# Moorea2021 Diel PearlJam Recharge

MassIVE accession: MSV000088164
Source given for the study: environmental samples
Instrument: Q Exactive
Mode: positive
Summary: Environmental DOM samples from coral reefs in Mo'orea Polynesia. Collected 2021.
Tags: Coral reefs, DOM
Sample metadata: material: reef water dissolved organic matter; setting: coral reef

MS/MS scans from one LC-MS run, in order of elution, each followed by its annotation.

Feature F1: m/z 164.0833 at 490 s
[(93.070, 5.1%)[C7H9+ loss of C3H3O2] (103.054, 6.5%)[C8H7+ loss of C2H5O2] (104.062, 36.9%)[C8H8+•] (105.034, 7.2%)[C7H5O+ loss of C3H7O] (106.037, 16.3%) (119.049, 10.6%)[C8H7O+ loss of C2H5O] (121.065, 26.5%)[C8H9O+ loss of C2H3O] (131.049, 37.6%)[C9H7O+ loss of CH5O] (132.057, 22.9%)[C9H8O+•] (133.065, 27.0%)[C9H9O+ loss of CH3O] (147.081, 5.6%)[C10H11O+ loss of HO] (149.060, 100.0%)[C9H9O2+ loss of CH3] (164.084, 56.2%)[C10H12O2+ (precursor)]]
Best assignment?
Precursor ion composition C10H12O2+; no structure assigned.

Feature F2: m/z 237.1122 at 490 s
[(75.044, 5.6%)[C3H7O2+] (97.065, 51.8%)[C6H9O+] (105.034, 51.0%)[C7H5O+] (115.075, 100.0%)[C6H11O2+] (119.049, 10.8%)[C8H7O+] (163.076, 34.4%)[C10H11O2+ loss of C3H6O2] (192.138, 38.3%)]
Annotation?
C13H17O4+; most likely C13H16O4 as [M+H]+. No structure assigned.

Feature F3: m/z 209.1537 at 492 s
[(81.070, 31.7%)[C6H9+] (84.960, 19.0%) (91.054, 23.1%)[C7H7+] (93.070, 22.3%)[C7H9+] (95.086, 23.2%)[C7H11+] (99.044, 75.8%)[C5H7O2+] (105.070, 28.3%)[C8H9+] (107.086, 44.7%)[C8H11+] (109.065, 34.3%)[C7H9O+] (109.101, 19.8%)[C8H13+] (121.101, 31.0%)[C9H13+ loss of C4H8O2] (123.081, 19.6%)[C8H11O+ loss of C5H10O] (123.117, 35.6%)[C9H15+ loss of C4H6O2] (131.086, 54.9%)[C10H11+ loss of C3H10O2] (133.101, 83.6%)[C10H13+ loss of C3H8O2] (135.081, 19.6%)[C9H11O+ loss of C4H10O] (135.117, 21.2%)[C10H15+ loss of C3H6O2] (147.117, 42.4%)[C11H15+ loss of C2H6O2] (149.096, 21.5%)[C10H13O+ loss of C3H8O] (149.133, 28.6%)[C11H17+ loss of C2H4O2] (151.112, 69.3%)[C10H15O+ loss of C3H6O] (163.039, 31.5%) (163.148, 34.0%)[C12H19+ loss of CH2O2] (173.133, 94.7%)[C13H17+ loss of 2 H2O] (177.055, 18.8%) (181.065, 21.7%) (191.143, 100.0%)[C13H19O+ loss of H2O] (209.154, 98.7%)[C13H21O2+ (precursor)]]
Identity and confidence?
The ion is C13H21O2+.

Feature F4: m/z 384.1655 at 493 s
[(101.060, 5.6%)[C5H9O2+] (105.034, 70.6%)[C7H5O+] (111.044, 16.8%)[C6H7O2+] (119.049, 14.0%)[C8H7O+] (120.053, 7.7%) (149.060, 100.0%)[C9H9O2+] (155.070, 12.9%)[C8H11O3+] (173.081, 17.5%)[C8H13O4+] (177.055, 55.7%)[C10H9O3+] (192.138, 43.5%)[C12H18NO+] (193.142, 40.8%) (211.097, 4.8%)[C11H15O4+] (239.092, 43.7%)[C12H15O5+] (305.138, 4.7%)[C17H21O5+ loss of CH5NO3] (331.118, 22.3%)[C18H19O6+ loss of 2 H2O + NH3] (331.189, 4.0%)]
What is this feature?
The ion is C18H26NO8+.

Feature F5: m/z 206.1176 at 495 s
[(88.048, 1.0%) (100.076, 7.6%)[C5H10NO+] (105.070, 1.0%)[C8H9+] (109.065, 0.8%)[C7H9O+ loss of C5H7NO] (133.028, 5.2%)[C8H5O2+ loss of C4H11N] (134.060, 13.7%)[C8H8NO+ loss of C4H8O] (135.044, 4.8%)[C8H7O2+ loss of C4H9N] (135.081, 6.6%)[C9H11O+ loss of C3H5NO] (156.941, 1.0%) (162.092, 15.5%)[C10H12NO+ loss of C2H4O] (206.118, 100.0%)[C12H16NO2+ (precursor)]]
Annotation?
The ion is C12H16NO2+.
